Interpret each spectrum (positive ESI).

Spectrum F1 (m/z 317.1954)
strong (>30%): 101.060 [C5H9O2+] 111.044 129.054 [C6H9O3+] 135.117 [C10H15+] 147.065 [C6H11O4+] 153.127 [C10H17O+] 171.138
medium (5-30%): 69.070 [C5H9+] 83.049 [C5H7O+] 281.174 [C16H25O4+ (loss of 2 H2O)]
ID: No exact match. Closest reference: 3-hydroxydecanoyl glutamic acid, CCCCCCCC(O)CC(=O)NC(CCC(=O)O)C(=O)O ([M+H]+ 318.1911), shifted by -0.9952 (+CH -N). Formula C16H28O6, [M+H]+. The link is tentative. It comes off at 5.1 min.

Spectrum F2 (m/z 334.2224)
strong (>30%): 95.085 [C7H11+] 101.060 [C5H9O2+] 107.085 [C8H11+] 111.044 [C6H7O2+] 129.054 [C6H9O3+] 135.117 [C10H15+] 147.065 [C6H11O4+] 153.127 [C10H17O+] 171.138 [C10H19O2+] 299.184 [C16H27O5+ (loss of H2O + NH3)]
ID: Ion C16H32NO6+, likely [M+NH4]+ of C16H28O6; structure open. It comes off at 5.1 min.

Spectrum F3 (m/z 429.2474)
strong (>30%): 125.096 [C8H13O+] 429.246 [precursor]
medium (5-30%): 81.070 [C6H9+] 97.101 [C7H13+] 121.101 [C9H13+] 139.112 [C9H15O+] 189.112 [C9H17O4+] 203.128 [C10H19O4+] 227.127 [C12H19O4+] 241.143 [C13H21O4+]
ID: Composition C22H37O8+; not identified further. It comes off at 5.1 min.

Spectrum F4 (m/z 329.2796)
strong (>30%): 84.081 [C5H10N+] 329.279 [precursor]
medium (5-30%): 130.086 [C6H12NO2+] 147.113 [C6H15N2O2+] 266.248 [C17H32NO+ (loss of CH5NO2)]
weak (<5%): 129.102 [C6H13N2O+]
ID: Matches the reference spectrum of Lauroyl Lysine. Formula C18H36N2O3, ion [M+H]+, structure CCCCCCCCCCCC(=O)NCCCCC(N)C(=O)O. Chain isomers are possible. It comes off at 5.1 min.

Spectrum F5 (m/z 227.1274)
strong (>30%): 100.112 109.101 [C8H13+] 125.096 [C8H13O+] 167.070 [C9H11O3+ (loss of C3H8O)] 227.127 [precursor]
medium (5-30%): 97.101 [C7H13+] 123.080 [C8H11O+] 151.112 [C10H15O+ (loss of C2H4O3)] 177.055 189.112 [C9H17O4+ (loss of C3H2)]
ID: Composition C12H19O4+; not identified further. It comes off at 5.1 min.

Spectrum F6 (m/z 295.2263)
strong (>30%): 81.070 [C6H9+] 95.085 [C7H11+] 107.085 [C8H11+] 121.101 [C9H13+] 135.117 [C10H15+] 177.164 [C13H21+] 209.117 [C12H17O3+ (loss of C6H14)]
medium (5-30%): 69.070 [C5H9+] 93.070 [C7H9+] 277.216 [C18H29O2+ (loss of H2O)]
ID: Composition C18H31O3+; not identified further. It comes off at 5.2 min.

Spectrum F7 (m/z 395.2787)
strong (>30%): 125.096 [C8H13O+] 177.054 [C10H9O3+]
medium (5-30%): 93.070 [C7H9+] 99.044 [C5H7O2+] 107.085 [C8H11+] 109.101 [C8H13+] 127.112 [C8H15O+] 155.106 [C9H15O2+] 359.258 [C23H35O3+ (loss of 2 H2O)] 377.269 [C23H37O4+ (loss of H2O)]
ID: Composition C23H39O5+; not identified further. It comes off at 5.2 min.

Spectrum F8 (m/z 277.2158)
strong (>30%): 81.070 [C6H9+] 93.070 [C7H9+] 95.085 [C7H11+] 107.085 [C8H11+] 109.101 [C8H13+] 121.101 [C9H13+] 135.117 [C10H15+] 149.132 [C11H17+] 177.164 [C13H21+] 277.216 [precursor]
ID: Composition C18H29O2+; not identified further. Class: Prenol lipids. Co-elutes with F6, which gives this ion as a fragment: possibly formed in the source. It comes off at 5.2 min.

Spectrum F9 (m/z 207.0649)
strong (>30%): 207.065 [precursor]
medium (5-30%): 84.960 119.049 [C8H7O+ (loss of C3H4O3)] 143.997 147.044 [C9H7O2+ (loss of C2H4O2)] 149.096 151.075 [C9H11O2+ (loss of C2O2)] 164.046 [C9H8O3+•] 179.070 [C10H11O3+ (loss of CO)] 192.041 [C10H8O4+•]
ID: Composition C11H11O4+; not identified further. It comes off at 5.2 min.

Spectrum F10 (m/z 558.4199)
strong (>30%): 59.049 [C3H7O+] 117.091 [C6H13O2+]
medium (5-30%): 57.034 [C3H5O+] 115.075 [C6H11O2+] 175.133 [C9H19O3+] 233.174 [C12H25O4+]
weak (<5%): 99.080
ID: Best structure, with high confidence: PPG (9), CC(O)COC(C)COC(C)COC(C)COC(C)COC(C)COC(C)COC(C)COC(C)CO (C27H56O10, [M+NH4]+). It comes off at 5.2 min.
Possible structures for C27H56O10 [M+NH4]+ (probability): PPG (9), CC(O)COC(C)COC(C)COC(C)COC(C)COC(C)COC(C)COC(C)COC(C)CO: 96%; none of these: 4%

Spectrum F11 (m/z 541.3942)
strong (>30%): 59.049 [C3H7O+] 117.091 [C6H13O2+]
medium (5-30%): 57.034 [C3H5O+] 115.075 [C6H11O2+] 175.133 [C9H19O3+]
weak (<5%): 99.080 [C6H11O+] 233.174 [C12H25O4+]
ID: [M+H]+ of PPG (9) (C27H56O10); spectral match. CC(O)COC(C)COC(C)COC(C)COC(C)COC(C)COC(C)COC(C)COC(C)CO. It comes off at 5.2 min.

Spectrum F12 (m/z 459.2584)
strong (>30%): 125.096 [C8H13O+] 133.101 [C10H13+] 151.112 [C10H15O+] 227.128 [C12H19O4+] 253.143 [C14H21O4+]
medium (5-30%): 107.085 [C8H11+] 109.101 [C8H13+] 189.112 [C9H17O4+] 423.237 [C23H35O7+ (loss of 2 H2O)] 441.248 [C23H37O8+ (loss of H2O)]
ID: Composition C23H39O9+; not identified further. It comes off at 5.2 min.

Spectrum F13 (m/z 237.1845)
strong (>30%): 71.049 [C4H7O+] 127.112 [C8H15O+] 133.101 [C10H13+] 151.112 [C10H15O+ (loss of C5H10O)] 155.106 [C9H15O2+ (loss of C6H10)] 237.184 [precursor]
medium (5-30%): 81.070 [C6H9+] 107.085 [C8H11+] 109.065 [C7H9O+] 145.101
ID: Composition C15H25O2+; not identified further. It comes off at 5.3 min.

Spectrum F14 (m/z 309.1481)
strong (>30%): 107.049 [C7H7O+] 133.065 [C9H9O+] 137.060 [C8H9O2+] 161.059 [C10H9O2+] 162.067 [C10H10O2+•] 235.075 [C16H11O2+ (loss of C4H10O)] 309.150 [precursor]
medium (5-30%): 185.096 [C13H13O+] 267.101 [C17H15O3+ (loss of C3H6)] 277.122 [C19H17O2+ (loss of CH4O)]
ID: Composition C20H21O3+; not identified further. It comes off at 5.3 min.

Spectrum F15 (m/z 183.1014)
strong (>30%): 95.049 [C6H7O+ (loss of C4H8O2)] 99.044 [C5H7O2+ (loss of C5H8O)] 113.964 123.044 [C7H7O2+ (loss of C3H8O)] 123.080 [C8H11O+ (loss of C2H4O2)] 125.060 [C7H9O2+ (loss of C3H6O)] 137.096 [C9H13O+ (loss of CH2O2)] 155.070 [C8H11O3+ (loss of C2H4)] 165.091 [C10H13O2+ (loss of H2O)] 183.101 [precursor]
ID: Composition C10H15O3+; not identified further. It comes off at 5.3 min.

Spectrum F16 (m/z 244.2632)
strong (>30%): 244.263 [precursor]
medium (5-30%): 57.070 [C4H9+] 62.060 [C2H8NO+] 71.085 [C5H11+] 85.101 [C6H13+] 121.028 151.039
weak (<5%): 125.096 189.112 226.180
ID: Ion C15H34NO+, likely [M+H]+ of C15H33NO; structure open. It comes off at 5.4 min.
Possible structures for C15H33NO [M+H]+ (probability): 2-(tridecan-2-ylamino)ethanol, CCCCCCCCCCCC(C)NCCO: 19%; none of these: 81%

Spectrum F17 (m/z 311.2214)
strong (>30%): 81.070 [C6H9+] 93.070 [C7H9+] 95.085 [C7H11+] 99.044 [C5H7O2+] 99.080 [C6H11O+] 109.101 [C8H13+] 127.112 [C8H15O+] 155.106 [C9H15O2+] 275.200 [C18H27O2+ (loss of 2 H2O)] 293.211 [C18H29O3+ (loss of H2O)]
ID: Composition C18H31O4+; not identified further. It comes off at 5.5 min.

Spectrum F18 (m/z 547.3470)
strong (>30%): 97.101 [C7H13+] 125.096 [C8H13O+] 189.112 [C9H17O4+] 387.237 [C20H35O7+]
medium (5-30%): 143.107 [C8H15O2+] 227.128 [C12H19O4+] 245.138 [C12H21O5+] 359.242 [C19H35O6+] 369.227 [C20H33O6+] 529.337 [C28H49O9+ (loss of H2O)]
ID: Ion C28H51O10+, likely [M+H]+ of C28H50O10; structure open. It comes off at 5.6 min.

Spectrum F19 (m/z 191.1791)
strong (>30%): 135.117 [C10H15+ (loss of C4H8)] 191.179 [precursor]
medium (5-30%): 83.085 [C6H11+] 93.070 [C7H9+ (loss of C7H14)] 107.085 [C8H11+ (loss of C6H12)] 119.085 [C9H11+ (loss of C5H12)] 121.101 [C9H13+ (loss of C5H10)] 133.101 [C10H13+ (loss of C4H10)] 149.132 [C11H17+ (loss of C3H6)] 167.977
ID: Composition C14H23+; not identified further. It comes off at 5.6 min.

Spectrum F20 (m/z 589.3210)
strong (>30%): 97.101 [C7H13+] 125.096 [C8H13O+] 189.112 [C9H17O4+] 213.112 [C11H17O4+] 227.127 [C12H19O4+] 383.206 [C20H31O7+] 401.216 [C20H33O8+]
medium (5-30%): 83.085 [C6H11+] 175.096 [C8H15O4+] 415.232 [C21H35O8+]
ID: Composition C29H49O12+; not identified further. It comes off at 5.6 min.

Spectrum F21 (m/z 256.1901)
strong (>30%): 57.070 [C4H9+] 71.086 [C5H11+] 126.055 [C6H8NO2+] 127.039 [C6H7O3+]
medium (5-30%): 81.070 [C6H9+] 95.086 [C7H11+] 98.060 [C5H8NO+] 99.044 [C5H7O2+] 199.112 240.096
ID: Ion C14H26NO3+, likely [M+H]+ of C14H25NO3; structure open. It comes off at 5.6 min.

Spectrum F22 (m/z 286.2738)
strong (>30%): 268.263 [C17H34NO+ (loss of H2O)] 286.274 [precursor]
medium (5-30%): 86.060 [C4H8NO+] 100.076 [C5H10NO+] 113.060 [C6H9O2+] 269.267
ID: Ion C17H36NO2+, likely [M+H]+ of C17H35NO2; structure open. It comes off at 5.7 min.

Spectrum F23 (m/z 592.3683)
strong (>30%): 97.101 [C7H13+] 125.096 [C8H13O+] 189.112 [C9H17O4+] 227.127 [C12H19O4+] 369.226 [C20H33O6+] 387.237 [C20H35O7+] 415.232 [C21H35O8+] 539.321 [C29H47O9+ (loss of 2 H2O + NH3)]
medium (5-30%): 245.138 [C12H21O5+] 557.331 [C29H49O10+ (loss of H2O + NH3)]
ID: Ion C29H54NO11+, likely [M+NH4]+ of C29H50O11; structure open. It comes off at 5.7 min.

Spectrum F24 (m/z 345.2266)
strong (>30%): 101.060 [C5H9O2+] 111.044 129.054 [C6H9O3+] 147.065 [C6H11O4+] 163.148 [C12H19+] 181.158 [C12H21O+] 199.169
medium (5-30%): 55.054 [C4H7+] 81.070 [C6H9+] 83.049 [C5H7O+]
ID: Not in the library, but it fragments like 3-hydroxylauroyl glutamic acid (CCCCCCCCCC(O)CC(=O)NC(CCC(=O)O)C(=O)O) offset by -0.9952 = +CH -N. That gives C18H32O6 ([M+H]+). Treat the relationship as a lead only. It comes off at 5.7 min.

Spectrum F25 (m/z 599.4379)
strong (>30%): 59.049 [C3H7O+] 117.091 [C6H13O2+]
medium (5-30%): 57.034 [C3H5O+] 97.065 115.075 [C6H11O2+] 125.096 175.133 [C9H19O3+] 189.112
weak (<5%): 116.079 227.127
ID: [M+H]+ of C30H62O11. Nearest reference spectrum PPG (10), CC(O)COC(C)COC(C)COC(C)COC(C)COC(C)COC(C)COC(C)COC(C)COC(C)CO; the fit is partial, so an isomer is as likely. It comes off at 5.7 min.

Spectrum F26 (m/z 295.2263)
strong (>30%): 71.086 [C5H11+] 81.070 [C6H9+] 93.070 [C7H9+] 95.086 [C7H11+] 107.085 [C8H11+] 121.101 [C9H13+] 125.096 [C8H13O+] 151.112 [C10H15O+] 277.216 [C18H29O2+ (loss of H2O)] 295.226 [precursor]
ID: Composition C18H31O3+; not identified further. It comes off at 5.7 min.

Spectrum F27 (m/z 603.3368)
strong (>30%): 97.101 [C7H13+] 125.096 [C8H13O+] 189.112 [C9H17O4+] 227.127 [C12H19O4+] 397.222 [C21H33O7+] 415.232 [C21H35O8+]
medium (5-30%): 153.091 [C9H13O2+] 171.101 [C9H15O3+] 245.138 [C12H21O5+] 567.315 [C30H47O10+ (loss of 2 H2O)]
ID: Composition C30H51O12+; not identified further. It comes off at 5.7 min.

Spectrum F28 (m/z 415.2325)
strong (>30%): 97.101 [C7H13+] 119.085 [C9H11+] 125.096 [C8H13O+] 189.112 [C9H17O4+] 415.232 [precursor]
medium (5-30%): 55.054 [C4H7+] 83.085 [C6H11+] 107.085 [C8H11+] 135.080 [C9H11O+] 227.127 [C12H19O4+]
ID: Composition C21H35O8+; not identified further. It comes off at 5.8 min.

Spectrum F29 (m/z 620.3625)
strong (>30%): 125.096 [C8H13O+] 189.112 [C9H17O4+] 227.127 [C12H19O4+] 397.221 [C21H33O7+] 415.232 [C21H35O8+]
medium (5-30%): 97.101 [C7H13+] 153.091 [C9H13O2+] 171.101 [C9H15O3+] 567.315 [C30H47O10+ (loss of 2 H2O + NH3)] 585.326 [C30H49O11+ (loss of H2O + NH3)]
ID: Ion formula probably C30H54NO12+. It comes off at 5.8 min.

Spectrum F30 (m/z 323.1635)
strong (>30%): 107.049 [C7H7O+] 133.065 [C9H9O+] 151.075 [C9H11O2+] 176.083 [C11H12O2+•] 177.091 [C11H13O2+] 323.164 [precursor]
medium (5-30%): 147.080 [C10H11O+] 161.059 [C10H9O2+] 185.096 [C13H13O+] 281.117 [C18H17O3+ (loss of C3H6)]
ID: Ion formula probably C21H23O3+. This ion alone may not settle the call. It comes off at 5.8 min.

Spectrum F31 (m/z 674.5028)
strong (>30%): 59.049 [C3H7O+] 117.091 [C6H13O2+]
medium (5-30%): 57.034 [C3H5O+] 115.075 [C6H11O2+] 175.133 [C9H19O3+] 233.174 [C12H25O4+]
weak (<5%): 99.080 [C6H11O+]
ID: Best structure, with high confidence: PPG (11), CC(O)COC(C)COC(C)COC(C)COC(C)COC(C)COC(C)COC(C)COC(C)COC(C)COC(C)CO (C33H68O12, [M+NH4]+). Class: Organooxygen compounds. It comes off at 5.8 min.
Possible structures for C33H68O12 [M+NH4]+ (probability): PPG (11), CC(O)COC(C)COC(C)COC(C)COC(C)COC(C)COC(C)COC(C)COC(C)COC(C)COC(C)CO: 94%; none of these: 6%

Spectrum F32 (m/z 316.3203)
strong (>30%): 316.320 [precursor]
medium (5-30%): 57.070 [C4H9+] 71.086 [C5H11+] 88.076 106.086
weak (<5%): 70.065 85.101 [C6H13+] 95.085 149.059 150.063
ID: Composition C19H42NO2+; not identified further. It comes off at 5.9 min.

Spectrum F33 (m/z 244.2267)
strong (>30%): 62.060 [C2H8NO+]
medium (5-30%): 57.070 [C4H9+] 71.086 [C5H11+] 95.085 [C7H11+] 227.200 [C14H27O2+ (loss of NH3)] 244.227 [precursor]
weak (<5%): 85.101 109.101 [C8H13+] 226.216 [C14H28NO+ (loss of H2O)]
ID: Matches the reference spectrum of N-lauroylethanolamine. Formula C14H29NO2, ion [M+H]+, structure C(CCCCCC)CCCCC(=O)NCCO. Chain, branch and double-bond positions are not determined. It comes off at 5.9 min.

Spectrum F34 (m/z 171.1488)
strong (>30%): 72.044 [C3H6NO+ (loss of C6H13N)] 89.071 [C3H9N2O+ (loss of C6H10)] 130.050 171.149 [precursor]
medium (5-30%): 83.085 [C6H11+ (loss of C3H8N2O)] 84.044 [C4H6NO+ (loss of C5H13N)] 148.018 148.977
weak (<5%): 107.086 [C8H11+ (loss of CH8N2O)] 125.096 [C8H13O+ (loss of CH6N2)]
ID: Ion C9H19N2O+, likely [M+H]+ of C9H18N2O; structure open. It comes off at 5.9 min.
Possible structures for C9H18N2O [M+H]+ (probability): 3-Cyclohexyl-1,1-dimethylurea, CN(C)C(=O)NC1CCCCC1: 14%; none of these: 86%

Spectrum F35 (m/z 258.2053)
strong (>30%): 76.039 [C2H6NO2+]
medium (5-30%): 57.070 [C4H9+] 62.060 71.086 [C5H11+] 81.070 [C6H9+] 83.085 [C6H11+] 85.101 [C6H13+] 95.085 [C7H11+] 109.101 [C8H13+] 183.174
ID: Putatively N-Lauroylglycine (C14H27NO3, [M+H]+): CCCCCCCCCCCC(=O)NCC(=O)O Chain, branch and double-bond positions are not determined. It comes off at 6.0 min.

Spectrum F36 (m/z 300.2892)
strong (>30%): 300.289 [precursor]
medium (5-30%): 57.070 [C4H9+] 58.065 [C3H8N+] 104.071 [C4H10NO2+]
weak (<5%): 71.086 [C5H11+] 85.101 [C6H13+] 99.091
ID: Composition C18H38NO2+; not identified further. It comes off at 6.0 min.
Possible structures (probability): laurcetium, CCCCCCCCCCCC[N+](C)(C)CC(=O)OCC as [M]+: 6%; carboxymethyl-dimethyl-tetradecylazanium, CCCCCCCCCCCCCC[N+](C)(C)CC(=O)O as [M+H]+: 4%; none of these: 90%

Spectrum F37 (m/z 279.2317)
strong (>30%): 69.070 [C5H9+] 81.070 [C6H9+] 93.070 [C7H9+] 95.085 [C7H11+] 99.044 [C5H7O2+] 109.101 [C8H13+] 141.091 [C8H13O2+] 149.023 203.179 [C15H23+ (loss of C3H8O2)] 243.211 [C18H27+ (loss of 2 H2O)]
ID: Composition C18H31O2+; not identified further. It comes off at 6.1 min.

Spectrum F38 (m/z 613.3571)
strong (>30%): 125.096 [C8H13O+] 163.112 [C11H15O+] 189.112 [C9H17O4+] 227.128 [C12H19O4+] 369.227 [C20H33O6+]
medium (5-30%): 97.101 [C7H13+] 107.085 [C8H11+] 135.117 [C10H15+] 387.237 [C20H35O7+] 453.248 [C24H37O8+]
ID: Ion C32H53O11+, likely [M+H]+ of C32H52O11; structure open. It comes off at 6.1 min.

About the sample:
Source given for the study: built environment
Acquired on: Q Exactive
Setting: office building
Material: linoleum surface swab
Surface location: floor_addIfOfficeOrLab
Extract: 50% ethanol
Method: C18 positive ESI Q Exactive Plus
Study: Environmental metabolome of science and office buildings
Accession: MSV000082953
